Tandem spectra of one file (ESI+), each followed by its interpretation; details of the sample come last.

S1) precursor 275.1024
74.025	4	C2H4NO2+
86.097	3
95.086	5	C7H11+
128.108	6
129.111	6
130.066	10	C9H8N+
156.081	3
159.092	70	C10H11N2+
168.081	4
184.076	17	C12H10NO+ (C2H5NO3 lost)
188.071	7	C11H10NO2+ (C3H5NO2 lost)
202.087	100	C12H12NO2+ (C2H3NO2 lost)
203.090	3
221.154	3
229.098	3
240.066	7	C14H10NO3+ (H2O + NH3 lost)
258.077	10	C14H12NO4+ (NH3 lost)
275.103	3	C14H15N2O4+ (precursor)
Result: Ion C14H15N2O4+, likely [M+H]+ of C14H14N2O4; structure open. tR 11.4 min.
Possible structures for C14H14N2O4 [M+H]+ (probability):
  CC1(C(=O)O)NC(C(=O)O)Cc2c1[nH]c1ccccc21: 31%
  O=C(O)CC1NC(C(=O)O)Cc2c1[nH]c1ccccc21 (in silico): 9%
  3-(1H-indol-3-yl)-2-(2-oxopropanoylamino)propanoic acid, CC(=O)C(=O)NC(Cc1c[nH]c2ccccc12)C(=O)O (in silico): 3%
  none of these: 57%

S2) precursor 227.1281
85.066	37	C5H9O+
97.065	36	C6H9O+
107.086	39	C8H11+
109.102	41	C8H13+
111.045	29	C6H7O2+
121.102	57	C9H13+
131.086	28	C10H11+ (C2H8O4 lost)
133.102	41	C10H13+ (C2H6O4 lost)
149.097	47	C10H13O+ (C2H6O3 lost)
153.091	36	C9H13O2+ (C3H6O2 lost)
163.112	32	C11H15O+ (CH2O2 + H2O lost)
167.071	100	C9H11O3+ (C3H8O lost)
167.107	57	C10H15O2+ (C2H4O2 lost)
173.133	31
191.107	61	C12H15O2+ (2 H2O lost)
191.144	36
209.118	36	C12H17O3+ (H2O lost)
209.154	36
Result: Ion C12H19O4+, likely [M+H]+ of C12H18O4; structure open. tR 11.4 min.

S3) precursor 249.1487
67.055	3	C5H7+
79.055	3	C6H7+
81.071	2	C6H9+
91.055	3	C7H7+
93.071	3	C7H9+
95.086	3	C7H11+
105.071	2	C8H9+
107.086	4	C8H11+
109.102	5	C8H13+
117.070	3	C9H9+
119.086	2	C9H11+
131.086	7	C10H11+
145.102	3	C11H13+
159.081	2	C11H11O+ (C4H10O2 lost)
177.091	34	C11H13O2+ (C4H8O lost)
185.133	3	C14H17+ (CH2O2 + H2O lost)
231.138	14	C15H19O2+ (H2O lost)
249.149	100	C15H21O3+ (precursor)
Result: Ion formula C15H21O3+; adduct and structure open. tR 11.5 min.

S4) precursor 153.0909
79.055	10	C6H7+ (C3H6O2 lost)
81.071	5	C6H9+ (C3H4O2 lost)
91.055	8	C7H7+ (C2H6O2 lost)
93.034	9	C6H5O+ (C3H8O lost)
93.071	70	C7H9+ (C2H4O2 lost)
95.050	19	C6H7O+ (C3H6O lost)
97.065	9	C6H9O+ (C3H4O lost)
107.050	100	C7H7O+ (C2H6O lost)
107.086	29	C8H11+ (CH2O2 lost)
109.065	4	C7H9O+ (C2H4O lost)
109.102	6	C8H13+ (CO2 lost)
111.045	18	C6H7O2+ (C3H6 lost)
111.081	89	C7H11O+ (C2H2O lost)
125.060	14	C7H9O2+ (C2H4 lost)
125.097	12	C8H13O+ (CO lost)
135.081	11	C9H11O+ (H2O lost)
135.117	5
153.091	24	C9H13O2+ (precursor)
Result: Ion formula C9H13O2+; adduct and structure open. Possibly an in-source product of S2. tR 11.4 min.

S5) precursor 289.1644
81.071	15	C6H9+
93.071	20	C7H9+
95.086	27	C7H11+
97.065	18	C6H9O+
109.065	23	C7H9O+
121.065	67	C8H9O+
139.076	24	C8H11O2+
147.117	35	C11H15+
165.128	15	C11H17O+
169.123	24	C10H17O2+
175.112	29	C12H15O+
189.128	29	C13H17O+
193.123	47	C12H17O2+ (C2H8O4 lost)
199.112	34	C14H15O+ (H10O5 lost)
207.139	17	C13H19O2+ (CH6O4 lost)
211.133	35	C12H19O3+ (C2H6O3 lost)
217.123	100	C14H17O2+ (H8O4 lost)
235.133	41	C14H19O3+ (3 H2O lost)
Result: Ion C14H25O6+, likely [M+H]+ of C14H24O6; structure open. tR 11.4 min.
Possible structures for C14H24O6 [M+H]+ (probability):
  3,10-dihydroxy-4,9-dimethyldodec-6-enedioic acid, CC(CC=CCC(C)C(O)CC(=O)O)C(O)CC(=O)O: 30%
  none of these: 70%

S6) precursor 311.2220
69.071	29	C5H9+
81.071	67	C6H9+
95.086	24	C7H11+
99.081	72	C6H11O+
105.071	29	C8H9+
107.086	28	C8H11+
119.086	25	C9H11+
121.102	19	C9H13+
131.086	25	C10H11+
133.102	34	C10H13+
145.102	33	C11H13+
147.117	33	C11H15+
159.117	24	C12H15+
235.170	24	C15H23O2+ (C3H8O2 lost)
249.147	18
257.191	22	C18H25O+ (3 H2O lost)
275.201	100	C18H27O2+ (2 H2O lost)
293.212	20	C18H29O3+ (H2O lost)
Result: Ion formula C18H31O4+; adduct and structure open. tR 11.5 min.

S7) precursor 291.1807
67.055	27	C5H7+
81.071	38	C6H9+
93.071	18	C7H9+
95.086	50	C7H11+
107.086	27	C8H11+
116.071	28
121.065	24	C8H9O+
131.086	19	C10H11+
135.081	27	C9H11O+
149.133	22	C11H17+
167.144	39	C11H19O+
173.133	100	C13H17+
191.144	57	C13H19O+
201.128	41	C14H17O+ (H10O5 lost)
209.154	66	C13H21O2+ (CH6O4 lost)
219.139	54	C14H19O2+ (H8O4 lost)
237.149	48	C14H21O3+ (3 H2O lost)
255.160	36	C14H23O4+ (2 H2O lost)
Result: Ion C14H27O6+, likely [M+H]+ of C14H26O6; structure open. tR 11.4 min.
Possible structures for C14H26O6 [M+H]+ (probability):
  O=C(O)CC(O)CCCCCCCCC(O)CC(=O)O (in silico): 7%
  none of these: 93%

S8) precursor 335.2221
81.071	16	C6H9+
105.071	13	C8H9+
107.086	21	C8H11+
116.071	34
133.102	14	C10H13+
145.102	32	C11H13+
147.117	14	C11H15+
159.117	27	C12H15+
163.112	20	C11H15O+
191.107	32	C12H15O2+
192.102	13
205.123	23	C13H17O2+
213.165	17	C16H21+
217.123	16	C14H17O2+
253.196	54	C19H25+ (CH6O4 lost)
271.206	20	C19H27O+ (CH2O2 + H2O lost)
281.191	26	C20H25O+ (3 H2O lost)
299.201	100	C20H27O2+ (2 H2O lost)
Result: Ion formula C20H31O4+; adduct and structure open. tR 11.4 min.

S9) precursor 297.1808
70.066	100	C4H8N+
84.082	3
85.066	4
109.066	3
111.045	3
154.123	96	C9H16NO+
167.046	4
167.107	3
182.118	49	C10H16NO2+
205.122	3
209.118	4	C12H17O3+ (C3H8N2O lost)
215.144	3
219.103	3
234.125	11
243.138	4
261.114	3
261.150	7
279.159	3
Result: Ion C15H25N2O4+, likely [M+H]+ of C15H24N2O4; structure open. tR 11.5 min.

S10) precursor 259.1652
69.071	5	C5H9+
71.050	5	C4H7O+
72.082	29	C4H10N+
81.071	6	C6H9+
86.097	100	C5H12N+
93.071	4
95.086	7	C7H11+
100.076	16	C5H10NO+
107.086	4
109.102	4	C8H13+
121.102	7	C9H13+
128.071	19	C6H10NO2+
132.102	37	C6H14NO2+
135.117	3
143.118	11	C7H15N2O+
156.139	13	C9H18NO+
189.125	5	C8H17N2O3+ (C4H6O lost)
196.134	4
Result: Ion C12H23N2O4+, likely [M+H]+ of C12H22N2O4; structure open. Class: Carboxylic acids and derivatives. tR 11.5 min.

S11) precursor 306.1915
93.071	11	C7H9+
95.086	22	C7H11+
97.066	15	C6H9O+
109.065	16	C7H9O+
121.065	52	C8H9O+
139.076	16	C8H11O2+
147.117	21	C11H15+
159.066	12	C7H11O4+
169.123	11	C10H17O2+
175.112	19	C12H15O+
189.128	22	C13H17O+
193.123	35	C12H17O2+
199.113	26
207.139	17	C13H19O2+ (CH9NO4 lost)
211.134	33	C12H19O3+ (C2H9NO3 lost)
217.123	100	C14H17O2+ (H11NO4 lost)
235.134	51	C14H19O3+ (H9NO3 lost)
253.144	15	C14H21O4+ (2 H2O + NH3 lost)
Result: Ion C14H28NO6+, likely [M+NH4]+ of C14H24O6; structure open. tR 11.5 min.
Possible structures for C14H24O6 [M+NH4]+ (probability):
  3,10-dihydroxy-4,9-dimethyldodec-6-enedioic acid, CC(CC=CCC(C)C(O)CC(=O)O)C(O)CC(=O)O: 29%
  none of these: 71%

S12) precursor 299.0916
69.034	17	C4H5O+
83.050	7	C5H7O+
85.029	5	C4H5O2+
107.086	12
111.045	7	C6H7O2+
119.050	4
129.055	7	C6H9O3+
135.081	20	C9H11O+
151.040	3
161.060	8	C10H9O2+
167.046	4
189.055	13	C11H9O3+
234.124	4
239.071	5	C15H11O3+ (C2H4O2 lost)
253.087	11	C16H13O3+ (CH2O2 lost)
266.058	18	C16H10O4+•
281.082	100	C17H13O4+ (H2O lost)
299.092	79	C17H15O5+ (precursor)
Result: Ion C17H15O5+, likely [M+H]+ of C17H14O5; structure open. tR 11.5 min.

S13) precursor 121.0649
53.040	2	C4H5+ (C4H4O lost)
59.050	1
65.040	1
77.039	4	C6H5+ (C2H4O lost)
79.055	5	C6H7+ (C2H2O lost)
84.961	7
91.055	24	C7H7+ (CH2O lost)
93.071	49	C7H9+ (CO lost)
94.074	1
95.050	14	C6H7O+ (C2H2 lost)
103.055	24	C8H7+ (H2O lost)
105.045	6
105.071	5
119.086	1
121.065	100	C8H9O+ (precursor)
Result: Ion formula C8H9O+; adduct and structure open. tR 11.5 min.

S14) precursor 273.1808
72.082	22	C4H10N+
81.071	3
84.082	9	C5H10N+
86.097	28	C5H12N+
95.086	4	C7H11+
107.086	2
114.092	4	C6H12NO+
118.087	25	C5H12NO2+
123.081	2
128.108	100	C7H14NO+
132.102	2
156.102	15	C8H14NO2+
173.133	8
191.144	5
201.128	2
209.154	5
219.139	4
237.149	3
Result: Ion C13H25N2O4+, likely [M+H]+ of C13H24N2O4; structure open. Class: Carboxylic acids and derivatives. tR 11.4 min.

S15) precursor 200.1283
57.034	6	C3H5O+
57.071	3
69.071	5	C5H9+
70.066	12	C4H8N+
84.082	4
85.066	33	C5H9O+
95.086	3
102.092	3
109.102	5	C8H13+ (C2H5NO3 lost)
111.045	3
116.071	6	C5H10NO2+ (C5H8O lost)
123.081	3
126.128	16	C8H16N+ (C2H2O3 lost)
140.047	7
141.051	10
154.123	100	C9H16NO+ (CH2O2 lost)
182.117	5
200.129	36	C10H18NO3+ (precursor)
Result: Ion formula C10H18NO3+; adduct and structure open. tR 11.5 min.

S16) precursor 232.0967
67.055	2
79.055	3
89.043	3
91.055	3
95.086	2
103.055	3
107.086	4
109.102	7
116.071	3
117.037	39
120.081	3
121.102	2
123.045	3
131.050	5	C9H7O+
131.086	2
184.098	21
186.092	100	C12H12NO+ (CH2O2 lost)
204.102	4
Result: Ion formula C13H14NO3+; adduct and structure open. Class: Carboxylic acids and derivatives. tR 11.5 min.
Possible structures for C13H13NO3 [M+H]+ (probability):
  2-(furan-2-ylamino)-3-phenylpropanoic acid, O=C(O)C(Cc1ccccc1)Nc1ccco1: 8%
  O=C(O)C(Cc1ccccc1)N1CC=CC1=O (in silico): 4%
  none of these: 88%

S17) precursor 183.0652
67.055	3
77.039	2
81.071	3
95.050	56	C6H7O+ (C3H4O3 lost)
95.086	4	C7H11+ (C2O4 lost)
105.045	4
107.086	2
113.964	2
119.086	2
123.045	100	C7H7O2+ (C2H4O2 lost)
123.081	9
123.117	3
124.048	2
137.097	3
140.047	21	C7H8O3+•
155.071	36	C8H11O3+ (CO lost)
165.091	3
183.066	9	C9H11O4+ (precursor)
Result: Ion C9H11O4+, likely [M+H]+ of C9H10O4; structure open. tR 11.4 min.
Possible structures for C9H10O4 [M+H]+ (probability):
  Syringaldehyde, COc1cc(C=O)cc(OC)c1O: 29%
  5-hydroxy-2,4-dimethoxybenzaldehyde, COc1cc(OC)c(C=O)cc1O: 3%
  4-hydroxy-2,5-dimethoxybenzaldehyde, COc1cc(C=O)c(OC)cc1O: 3%
  none of these: 65%

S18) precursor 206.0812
118.066	77	C8H8N+ (C3H4O3 lost)
130.065	58	C9H8N+ indolylmethyl (quinolinium)
131.074	4
132.081	15	C9H10N+ (C2H2O3 lost)
144.081	14	C10H10N+ (CH2O3 lost)
146.060	65	C9H8NO+ (C2H4O2 lost)
160.076	100	C10H10NO+ (CH2O2 lost)
170.060	31	C11H8NO+ (2 H2O lost)
188.036	5
188.071	99	C11H10NO2+ (H2O lost)
189.074	3
206.082	48	C11H12NO3+ (precursor)
Result: C11H11NO3, seen as [M+H]+. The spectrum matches Indolelactic acid, O=C(O)C(O)Cc1c[nH]c2ccccc12 (MSI level 2). tR 11.5 min.

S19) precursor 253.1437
81.071	30	C6H9+
93.071	28	C7H9+
95.086	23	C7H11+
105.071	18	C8H9+
107.086	23	C8H11+
109.065	39	C7H9O+
121.065	100	C8H9O+
147.117	34	C11H15+
161.133	21	C12H17+ (C2H4O4 lost)
165.067	19
171.117	27	C13H15+ (CH6O4 lost)
175.112	35	C12H15O+ (C2H6O3 lost)
189.128	41	C13H17O+ (CH2O2 + H2O lost)
193.123	29	C12H17O2+ (C2H4O2 lost)
199.112	53	C14H15O+ (3 H2O lost)
208.109	36
217.123	100	C14H17O2+ (2 H2O lost)
235.133	28	C14H19O3+ (H2O lost)
Result: Ion formula C14H21O4+; adduct and structure open. tR 11.5 min.

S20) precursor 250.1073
109.102	2
130.066	5	C9H8N+
131.050	3
131.086	2
177.092	9	C11H13O2+ (C2H3NO2 lost)
178.095	4
186.092	100	C12H12NO+ (CH2O2 + H2O lost)
187.096	3
204.103	7	C12H14NO2+ (CH2O2 lost)
231.139	3
232.098	3
232.142	3
Result: Tentative composition C13H16NO4+. tR 11.5 min.

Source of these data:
Sample origin: Mus musculus
Instrument: Q-Exactive
Preparation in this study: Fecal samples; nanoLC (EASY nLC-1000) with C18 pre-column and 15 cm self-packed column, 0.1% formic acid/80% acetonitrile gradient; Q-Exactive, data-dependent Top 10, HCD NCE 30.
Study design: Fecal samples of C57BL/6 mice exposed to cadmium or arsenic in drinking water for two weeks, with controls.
Sample: method: nanoLC Q-Exactive positive DDA; medium: drinking water; material: feces; strain: C57BL/6; time: 2 weeks exposure
Dataset: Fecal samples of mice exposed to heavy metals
